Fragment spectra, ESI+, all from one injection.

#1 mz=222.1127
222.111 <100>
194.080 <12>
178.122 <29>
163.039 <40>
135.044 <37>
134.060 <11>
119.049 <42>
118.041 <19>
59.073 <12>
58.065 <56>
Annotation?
Composition C12H16NO3+; not identified further. RT = 2.9 min.
Assigned peaks: m/z 58.065 C3H8N+; m/z 118.041 C8H6O+•; m/z 119.049 C8H7O+; m/z 134.060 C8H8NO+; m/z 135.044 C8H7O2+; m/z 163.039 C9H7O3+; m/z 178.122 C11H16NO+; m/z 194.080 C10H12NO3+; m/z 222.111 C12H16NO3+ precursor

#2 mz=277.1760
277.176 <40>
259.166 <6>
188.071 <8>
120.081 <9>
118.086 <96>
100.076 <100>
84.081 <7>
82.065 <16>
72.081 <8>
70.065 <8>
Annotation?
Ion C12H25N2O5+, likely [M+H]+ of C12H24N2O5; structure open. Class: Carboxylic acids and derivatives. RT = 3.0 min.
Assigned peaks: m/z 70.065 C4H8N+; m/z 72.081 C4H10N+; m/z 82.065 C5H8N+; m/z 84.081 C5H10N+; m/z 100.076 C5H10NO+; m/z 118.086 C5H12NO2+; m/z 120.081 C8H10N+; m/z 259.166 C12H23N2O4+; m/z 277.176 C12H25N2O5+ precursor

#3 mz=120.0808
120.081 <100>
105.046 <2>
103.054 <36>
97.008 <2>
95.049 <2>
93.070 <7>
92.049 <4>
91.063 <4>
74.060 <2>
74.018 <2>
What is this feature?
Composition C8H10N+; not identified further. May be an in-source fragment. RT = 2.8 min.
Assigned peaks: m/z 92.049 C6H6N+; m/z 93.070 C7H9+; m/z 103.054 C8H7+; m/z 120.081 C8H10N+ precursor

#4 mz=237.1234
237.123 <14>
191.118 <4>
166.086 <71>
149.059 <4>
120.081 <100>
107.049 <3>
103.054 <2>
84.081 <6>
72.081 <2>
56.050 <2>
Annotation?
Ion C12H17N2O3+, likely [M+H]+ of C12H16N2O3; structure open. Class: Carboxylic acids and derivatives. RT = 3.0 min.
Assigned peaks: m/z 84.081 C5H10N+; m/z 120.081 C8H10N+; m/z 166.086 C9H12NO2+; m/z 191.118 C11H15N2O+; m/z 237.123 C12H17N2O3+ precursor
Possible structures for C12H16N2O3 [M+H]+ (probability): Ala-phe, CC(N)C(=O)NC(Cc1ccccc1)C(=O)O (30%); other (70%)

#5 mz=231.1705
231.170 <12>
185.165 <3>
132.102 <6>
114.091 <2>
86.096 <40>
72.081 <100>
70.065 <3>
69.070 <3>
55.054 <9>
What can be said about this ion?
Ion C11H23N2O3+, likely [M+H]+ of C11H22N2O3; structure open. Class: Carboxylic acids and derivatives. RT = 3.0 min.
Assigned peaks: m/z 55.054 C4H7+; m/z 72.081 C4H10N+; m/z 86.096 C5H12N+; m/z 132.102 C6H14NO2+; m/z 231.170 C11H23N2O3+ precursor
Possible structures for C11H22N2O3 [M+H]+ (probability): Valylleucine, CC(C)CC(NC(=O)C(N)C(C)C)C(=O)O (15%); ValylIsoleucine, CCC(C)C(NC(=O)C(N)C(C)C)C(=O)O (9%); other (76%)

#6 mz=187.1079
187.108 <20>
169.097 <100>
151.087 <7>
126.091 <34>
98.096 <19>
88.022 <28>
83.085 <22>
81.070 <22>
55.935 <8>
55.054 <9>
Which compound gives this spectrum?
Ion C8H15N2O3+, likely [M+H]+ of C8H14N2O3; structure open. RT = 3.0 min.
Assigned peaks: m/z 55.054 C4H7+; m/z 81.070 C6H9+; m/z 83.085 C6H11+; m/z 98.096 C6H12N+; m/z 126.091 C7H12NO+; m/z 151.087 C8H11N2O+; m/z 169.097 C8H13N2O2+; m/z 187.108 C8H15N2O3+ precursor
Possible structures for C8H14N2O3 [M+H]+ (probability): 4-(5-methyl-2-oxoimidazolidin-4-yl)butanoic acid, CC1NC(=O)NC1CCCC(=O)O (35%); 5-(2-oxoimidazolidin-4-yl)pentanoic acid, O=C(O)CCCCC1CNC(=O)N1 (4%); other (61%)

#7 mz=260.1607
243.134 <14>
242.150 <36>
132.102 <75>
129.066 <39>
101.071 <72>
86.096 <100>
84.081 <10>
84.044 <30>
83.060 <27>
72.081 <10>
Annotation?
Ion C11H22N3O4+, likely [M+H]+ of C11H21N3O4; structure open. Class: Carboxylic acids and derivatives. RT = 3.0 min.
Assigned peaks: m/z 72.081 C4H10N+; m/z 83.060 C4H7N2+; m/z 84.044 C4H6NO+; m/z 84.081 C5H10N+; m/z 86.096 C5H12N+; m/z 101.071 C4H9N2O+; m/z 129.066 C5H9N2O2+; m/z 132.102 C6H14NO2+; m/z 242.150 C11H20N3O3+; m/z 243.134 C11H19N2O4+
Possible structures for C11H21N3O4 [M+H]+ (probability): Gln-Ile, CCC(C)C(NC(=O)C(N)CCC(N)=O)C(=O)O (13%); Gln-Leu, CC(C)CC(NC(=O)C(N)CCC(N)=O)C(=O)O (4%); other (83%)

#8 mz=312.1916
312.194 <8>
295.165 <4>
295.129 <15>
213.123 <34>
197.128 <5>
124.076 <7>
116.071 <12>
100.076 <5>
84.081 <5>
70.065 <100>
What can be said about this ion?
Ion C15H26N3O4+, likely [M+H]+ of C15H25N3O4; structure open. RT = 3.1 min.
Assigned peaks: m/z 70.065 C4H8N+; m/z 84.081 C5H10N+; m/z 100.076 C5H10NO+; m/z 116.071 C5H10NO2+; m/z 124.076 C7H10NO+; m/z 197.128 C10H17N2O2+; m/z 213.123 C10H17N2O3+; m/z 295.165 C15H23N2O4+; m/z 312.194 C15H26N3O4+ precursor
Possible structures for C15H25N3O4 [M+H]+ (probability): NCCCCC(=O)N1CCCC1C(=O)N1CCCC1C(=O)O (in silico) (16%); Val-pro-pro, CC(C)C(N)C(=O)N1CCCC1C(=O)N1CCCC1C(=O)O (8%); other (76%)

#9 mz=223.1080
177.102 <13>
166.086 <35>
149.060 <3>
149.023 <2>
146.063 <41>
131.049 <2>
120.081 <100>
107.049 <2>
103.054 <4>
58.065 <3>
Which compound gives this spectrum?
Glycyl-phenylalanine, NCC(=O)NC(Cc1ccccc1)C(=O)O or a close isomer (C11H14N2O3, [M+H]+). Class: Carboxylic acids and derivatives. RT = 3.0 min.
Assigned peaks: m/z 103.054 C8H7+; m/z 120.081 C8H10N+; m/z 166.086 C9H12NO2+; m/z 177.102 C10H13N2O+
Possible structures for C11H14N2O3 [M+H]+ (probability): Glycyl-phenylalanine, NCC(=O)NC(Cc1ccccc1)C(=O)O (90%); other (10%)

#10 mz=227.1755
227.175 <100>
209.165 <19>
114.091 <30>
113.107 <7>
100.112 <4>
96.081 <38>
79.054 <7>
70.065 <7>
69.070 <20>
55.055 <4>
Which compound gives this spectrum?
Composition C12H23N2O2+; not identified further. RT = 2.9 min.
Assigned peaks: m/z 55.055 C4H7+; m/z 69.070 C5H9+; m/z 70.065 C4H8N+; m/z 79.054 C6H7+; m/z 96.081 C6H10N+; m/z 100.112 C6H14N+; m/z 113.107 C6H13N2+; m/z 114.091 C6H12NO+; m/z 209.165 C12H21N2O+; m/z 227.175 C12H23N2O2+ precursor

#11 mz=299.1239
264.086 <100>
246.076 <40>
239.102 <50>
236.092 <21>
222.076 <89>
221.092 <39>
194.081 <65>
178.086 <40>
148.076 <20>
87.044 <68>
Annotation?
Composition C13H19N2O6+; not identified further. RT = 2.9 min.
Assigned peaks: m/z 87.044 C4H7O2+; m/z 148.076 C9H10NO+; m/z 178.086 C10H12NO2+; m/z 194.081 C10H12NO3+; m/z 221.092 C11H13N2O3+; m/z 222.076 C11H12NO4+; m/z 236.092 C12H14NO4+; m/z 239.102 C11H15N2O4+; m/z 246.076 C13H12NO4+; m/z 264.086 C13H14NO5+

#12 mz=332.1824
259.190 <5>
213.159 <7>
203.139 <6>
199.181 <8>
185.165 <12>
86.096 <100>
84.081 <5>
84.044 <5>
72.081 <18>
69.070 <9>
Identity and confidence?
Ion formula probably C14H26N3O6+. RT = 3.1 min.
Assigned peaks: m/z 69.070 C5H9+; m/z 72.081 C4H10N+; m/z 84.044 C4H6NO+; m/z 84.081 C5H10N+; m/z 86.096 C5H12N+; m/z 185.165 C10H21N2O+; m/z 199.181 C11H23N2O+; m/z 203.139 C9H19N2O3+; m/z 213.159 C11H21N2O2+

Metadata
Organism or sample type: Mus musculus
Mass spectrometer: Q Exactive
Preparation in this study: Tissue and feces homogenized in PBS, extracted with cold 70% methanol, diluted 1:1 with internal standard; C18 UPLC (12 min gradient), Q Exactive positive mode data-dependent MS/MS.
Material: feces
Extract: 70% methanol
Genotype: heterozygous Baat knockout
Title: BAAT knockout mouse metabolome
Tags: Mouse, bile acid, BAAT
